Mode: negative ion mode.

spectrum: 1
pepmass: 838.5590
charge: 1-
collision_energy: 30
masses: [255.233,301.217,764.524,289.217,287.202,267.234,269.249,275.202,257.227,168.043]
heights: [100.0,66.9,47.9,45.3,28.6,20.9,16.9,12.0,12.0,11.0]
ion: ["C16H31O2-","C20H29O2-","C43H75NO8P-","C19H29O2-","C19H27O2-","C17H31O2-","C17H33O2-","C18H27O2-","C19H29-","C4H11NO4P-"]
Assignment: Lipid: PC 16:0_20:5 (C44H78NO8P, [M+CH3COO]-). Retention time: 552 s.

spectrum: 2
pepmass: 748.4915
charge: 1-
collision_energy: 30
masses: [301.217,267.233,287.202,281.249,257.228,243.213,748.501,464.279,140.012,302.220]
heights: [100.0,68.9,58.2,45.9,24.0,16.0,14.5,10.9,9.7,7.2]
ion: ["C20H29O2-","C17H31O2-","C19H27O2-","C18H33O2-","C19H29-","C18H27-","C42H71NO8P- precursor","C22H43NO7P-","C2H7NO4P-",null]
Assignment: Level 3: PE 37:6 | C42H72NO8P | [M-H]-. Sum composition; the individual chains are not resolved. Retention time: 552 s.

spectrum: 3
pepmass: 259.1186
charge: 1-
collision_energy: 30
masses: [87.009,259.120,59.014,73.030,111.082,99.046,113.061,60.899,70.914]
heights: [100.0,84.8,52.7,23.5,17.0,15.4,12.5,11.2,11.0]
ion: ["C3H3O3-","C12H19O6- precursor","C2H3O2-","C3H5O2-","C7H11O-","C5H7O2-","C6H9O2-",null,null]
Assignment: Ion formula C12H19O6-; adduct and structure open. Confidence 1.00. Retention time: 552 s.

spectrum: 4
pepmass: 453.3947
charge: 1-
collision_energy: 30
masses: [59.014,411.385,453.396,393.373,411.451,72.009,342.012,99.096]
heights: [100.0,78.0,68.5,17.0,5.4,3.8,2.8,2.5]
ion: ["C2H3O2-","C26H51O3-","C28H53O4- precursor","C26H49O2-",null,null,null,null]
Assignment: Ion formula C28H53O4-; adduct and structure open. Likely class: Fatty Acyls. Confidence 1.00. Retention time: 552 s.

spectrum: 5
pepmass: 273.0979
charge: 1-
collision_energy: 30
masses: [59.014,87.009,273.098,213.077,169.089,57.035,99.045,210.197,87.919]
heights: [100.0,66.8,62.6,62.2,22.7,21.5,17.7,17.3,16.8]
ion: ["C2H3O2-","C3H3O3-","C12H17O7- precursor","C10H13O5-",null,"C3H5O-","C5H7O2-",null,null]
Assignment: Ion formula C12H17O7-; adduct and structure open. Confidence 0.99. Retention time: 552 s.

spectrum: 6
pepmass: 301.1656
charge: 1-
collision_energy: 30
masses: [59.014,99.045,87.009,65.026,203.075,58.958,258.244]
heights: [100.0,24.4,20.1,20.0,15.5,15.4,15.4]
ion: ["C2H3O2-","C5H7O2-","C3H3O3-",null,null,null,null]
Assignment: Ion formula C15H25O6-; adduct and structure open. Confidence 0.99. Retention time: 552 s.

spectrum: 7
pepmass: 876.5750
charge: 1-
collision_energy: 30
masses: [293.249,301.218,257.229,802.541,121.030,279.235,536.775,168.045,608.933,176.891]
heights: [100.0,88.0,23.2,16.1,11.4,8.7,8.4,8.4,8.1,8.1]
ion: ["C19H33O2-","C20H29O2-",null,"C46H77NO8P-","C7H5O2-",null,null,"C11H6NO-",null,null]
Assignment: Lipid: PC 19:2_20:5 (C47H80NO8P, [M+CH3COO]-). Retention time: 552 s.

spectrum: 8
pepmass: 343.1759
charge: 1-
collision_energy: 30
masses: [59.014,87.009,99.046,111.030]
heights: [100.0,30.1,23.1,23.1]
ion: ["C2H3O2-","C3H3O3-","C5H7O2-","C2H7O5-"]
Assignment: Ion formula C17H27O7-; adduct and structure open. Confidence 0.99. Retention time: 553 s.

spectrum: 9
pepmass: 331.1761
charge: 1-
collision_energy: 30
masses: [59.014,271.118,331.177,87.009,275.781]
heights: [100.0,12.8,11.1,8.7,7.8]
ion: ["C2H3O2-","C13H19O6-","C16H27O7- precursor","C3H3O3-",null]
Assignment: Ion formula C16H27O7-; adduct and structure open. Confidence 0.98. Retention time: 553 s.

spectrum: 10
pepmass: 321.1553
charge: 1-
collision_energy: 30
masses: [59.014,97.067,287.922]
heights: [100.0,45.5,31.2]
ion: ["C2H3O2-","C6H9O-",null]
Assignment: Ion formula C14H25O8-; adduct and structure open. Confidence 0.98. Retention time: 553 s.

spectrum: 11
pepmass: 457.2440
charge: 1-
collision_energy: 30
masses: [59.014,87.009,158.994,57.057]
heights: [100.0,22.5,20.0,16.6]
ion: ["C2H3O2-","C3H3O3-","C5H3O6-",null]
Assignment: Ion formula C23H37O9-; adduct and structure open. Confidence 0.90. Retention time: 553 s.

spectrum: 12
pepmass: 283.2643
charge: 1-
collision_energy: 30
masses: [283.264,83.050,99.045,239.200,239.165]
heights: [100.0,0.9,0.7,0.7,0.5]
ion: ["C18H35O2- precursor","C5H7O-","C5H7O2-",null,null]
Assignment: Ion formula C18H35O2-; adduct and structure open. May be an in-source fragment. Confidence 0.91. Retention time: 553 s.

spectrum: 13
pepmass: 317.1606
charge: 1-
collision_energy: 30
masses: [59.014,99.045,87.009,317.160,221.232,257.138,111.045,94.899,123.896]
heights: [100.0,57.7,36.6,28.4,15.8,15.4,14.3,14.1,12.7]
ion: ["C2H3O2-","C5H7O2-","C3H3O3-","C15H25O7- precursor",null,null,"C6H7O2-",null,null]
Assignment: Ion formula C15H25O7-; adduct and structure open. Confidence 0.95. Retention time: 554 s.

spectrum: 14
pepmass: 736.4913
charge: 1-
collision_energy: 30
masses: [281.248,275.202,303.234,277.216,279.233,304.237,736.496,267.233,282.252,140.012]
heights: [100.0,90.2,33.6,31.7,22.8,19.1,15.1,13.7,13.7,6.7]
ion: ["C18H33O2-","C18H27O2-","C20H31O2-","C18H29O2-","C18H31O2-",null,"C41H71NO8P- precursor","C17H31O2-",null,"C2H7NO4P-"]
Assignment: Head-group and chain ions give phosphatidylethanolamine: PE 18:1_18:4, C41H72NO8P, [M-H]-. Chain lengths come from the fragments; sn-positions and double-bond positions are open. Retention time: 554 s.

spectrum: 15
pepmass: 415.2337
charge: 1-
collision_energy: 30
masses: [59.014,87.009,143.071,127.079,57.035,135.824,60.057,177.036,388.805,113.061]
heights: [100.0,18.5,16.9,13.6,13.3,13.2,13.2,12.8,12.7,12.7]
ion: ["C2H3O2-","C3H3O3-","C7H11O3-",null,"C3H5O-",null,null,null,null,"C6H9O2-"]
Assignment: Ion formula C21H35O8-; adduct and structure open. Confidence 0.98. Retention time: 554 s.

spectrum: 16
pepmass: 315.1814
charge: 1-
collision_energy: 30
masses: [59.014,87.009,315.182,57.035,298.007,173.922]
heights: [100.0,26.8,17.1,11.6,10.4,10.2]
ion: ["C2H3O2-","C3H3O3-","C16H27O6- precursor","C3H5O-",null,null]
Assignment: Ion formula C16H27O6-; adduct and structure open. Confidence 0.99. Retention time: 554 s.

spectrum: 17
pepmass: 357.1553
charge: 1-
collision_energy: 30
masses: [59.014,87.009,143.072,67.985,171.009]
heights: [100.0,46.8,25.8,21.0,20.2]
ion: ["C2H3O2-","C3H3O3-","C7H11O3-",null,null]
Assignment: Ion formula C17H25O8-; adduct and structure open. Confidence 0.92. Retention time: 554 s.

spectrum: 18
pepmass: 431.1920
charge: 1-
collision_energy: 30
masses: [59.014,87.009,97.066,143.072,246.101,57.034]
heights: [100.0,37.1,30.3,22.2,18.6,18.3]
ion: ["C2H3O2-","C3H3O3-","C6H9O-","C7H11O3-",null,"C3H5O-"]
Assignment: Ion formula C20H31O10-; adduct and structure open. Confidence 0.95. Retention time: 554 s.

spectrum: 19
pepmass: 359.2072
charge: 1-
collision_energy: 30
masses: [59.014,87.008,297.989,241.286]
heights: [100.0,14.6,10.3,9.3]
ion: ["C2H3O2-","C3H3O3-",null,null]
Assignment: Ion formula C18H31O7-; adduct and structure open. Confidence 0.97. Retention time: 555 s.

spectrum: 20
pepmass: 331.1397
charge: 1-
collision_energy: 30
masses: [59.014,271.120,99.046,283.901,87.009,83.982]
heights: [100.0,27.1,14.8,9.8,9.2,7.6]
ion: ["C2H3O2-",null,"C5H7O2-",null,"C3H3O3-",null]
Assignment: Ion formula C15H23O8-; adduct and structure open. Confidence 0.99. Retention time: 555 s.

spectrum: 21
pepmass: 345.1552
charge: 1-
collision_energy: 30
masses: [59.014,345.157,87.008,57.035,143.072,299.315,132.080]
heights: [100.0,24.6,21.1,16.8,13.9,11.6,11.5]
ion: ["C2H3O2-","C16H25O8- precursor","C3H3O3-","C3H5O-","C7H11O3-",null,null]
Assignment: Ion formula C16H25O8-; adduct and structure open. Confidence 0.97. Retention time: 555 s.

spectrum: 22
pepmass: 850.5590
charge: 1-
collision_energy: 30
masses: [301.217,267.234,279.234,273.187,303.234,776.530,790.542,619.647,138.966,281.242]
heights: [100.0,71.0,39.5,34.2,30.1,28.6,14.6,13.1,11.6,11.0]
ion: ["C20H29O2-",null,"C18H31O2-",null,"C20H31O2-",null,null,null,null,null]
Assignment: [M+HCOO]- of PC 18:2_20:4, C46H80NO8P (rule-based lipid annotation). Retention time: 555 s.

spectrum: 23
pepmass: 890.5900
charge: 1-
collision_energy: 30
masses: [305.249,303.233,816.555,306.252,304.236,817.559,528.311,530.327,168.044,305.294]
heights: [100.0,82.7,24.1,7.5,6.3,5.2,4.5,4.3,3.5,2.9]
ion: ["C20H33O2-","C20H31O2-","C47H79NO8P-",null,null,null,"C27H47NO7P-",null,null,null]
Assignment: [M+CH3COO]- of PC 20:3_20:4, C48H82NO8P (rule-based lipid annotation). Retention time: 555 s.

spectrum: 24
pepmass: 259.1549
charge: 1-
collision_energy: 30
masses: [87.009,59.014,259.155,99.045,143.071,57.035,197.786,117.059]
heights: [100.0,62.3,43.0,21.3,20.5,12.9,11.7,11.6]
ion: ["C3H3O3-","C2H3O2-","C13H23O5- precursor","C5H7O2-","C7H11O3-","C3H5O-",null,null]
Assignment: Ion formula C13H23O5-; adduct and structure open. Confidence 1.00. Retention time: 555 s.

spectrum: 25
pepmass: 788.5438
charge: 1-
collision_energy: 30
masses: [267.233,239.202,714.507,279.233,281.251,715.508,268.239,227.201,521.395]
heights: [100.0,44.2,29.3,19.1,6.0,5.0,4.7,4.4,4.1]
ion: ["C17H31O2-","C15H27O2-","C39H73NO8P-","C18H31O2-",null,null,null,null,null]
Assignment: Fragments are those of a phosphatidylcholine. Mass fits PC 15:1_17:1, C40H76NO8P, as [M+CH3COO]-. Retention time: 556 s.

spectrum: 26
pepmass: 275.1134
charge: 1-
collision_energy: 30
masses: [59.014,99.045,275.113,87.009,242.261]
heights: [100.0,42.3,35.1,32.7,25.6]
ion: ["C2H3O2-","C5H7O2-","C12H19O7- precursor","C3H3O3-",null]
Assignment: Ion formula C12H19O7-; adduct and structure open. Confidence 0.94. Retention time: 556 s.

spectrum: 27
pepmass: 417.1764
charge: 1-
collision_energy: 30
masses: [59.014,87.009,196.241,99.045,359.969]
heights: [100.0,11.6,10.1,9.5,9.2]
ion: ["C2H3O2-","C3H3O3-",null,"C5H7O2-",null]
Assignment: Ion formula C19H29O10-; adduct and structure open. Confidence 0.97. Retention time: 556 s.

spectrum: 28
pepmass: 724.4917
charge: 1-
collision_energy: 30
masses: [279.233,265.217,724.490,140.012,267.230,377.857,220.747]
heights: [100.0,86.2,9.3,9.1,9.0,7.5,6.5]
ion: ["C18H31O2-","C17H29O2-","C40H71NO8P- precursor","C2H7NO4P-",null,null,null]
Assignment: [M-H]- of PE 17:2_18:2, C40H72NO8P (rule-based lipid annotation). Retention time: 556 s.

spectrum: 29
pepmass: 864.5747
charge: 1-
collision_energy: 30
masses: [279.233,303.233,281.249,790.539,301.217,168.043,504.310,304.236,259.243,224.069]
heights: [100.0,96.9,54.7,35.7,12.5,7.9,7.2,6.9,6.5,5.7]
ion: ["C18H31O2-","C20H31O2-","C18H33O2-","C45H77NO8P-","C20H29O2-","C4H11NO4P-","C25H47NO7P-",null,"C19H31-","C7H15NO5P-"]
Assignment: PC 18:2_20:4, C46H80NO8P, [M+CH3COO]-; phosphatidylcholine by its class-specific fragments. Retention time: 557 s.

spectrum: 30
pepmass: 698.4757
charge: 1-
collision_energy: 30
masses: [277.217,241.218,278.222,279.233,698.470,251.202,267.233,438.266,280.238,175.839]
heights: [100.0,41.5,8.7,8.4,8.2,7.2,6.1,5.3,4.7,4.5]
ion: ["C18H29O2-","C15H29O2-",null,"C18H31O2-","C38H69NO8P- precursor","C16H27O2-","C17H31O2-",null,null,null]
Assignment: Tentative composition C38H69NO8P-. Retention time: 557 s.

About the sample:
Sample origin: Caenorhabditis elegans
MS platform: Thermo Orbitrap ID-X Tribrid
Study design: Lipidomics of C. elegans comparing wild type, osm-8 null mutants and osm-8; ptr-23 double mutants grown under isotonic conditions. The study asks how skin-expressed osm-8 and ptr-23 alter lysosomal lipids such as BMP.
Sample metadata: genotype: wild type; method: negative mode lipidomics, C18; material: whole worms (day 1 adults); medium: NGM plates with OP50, 51 mM NaCl; time: day 1 adult
Title: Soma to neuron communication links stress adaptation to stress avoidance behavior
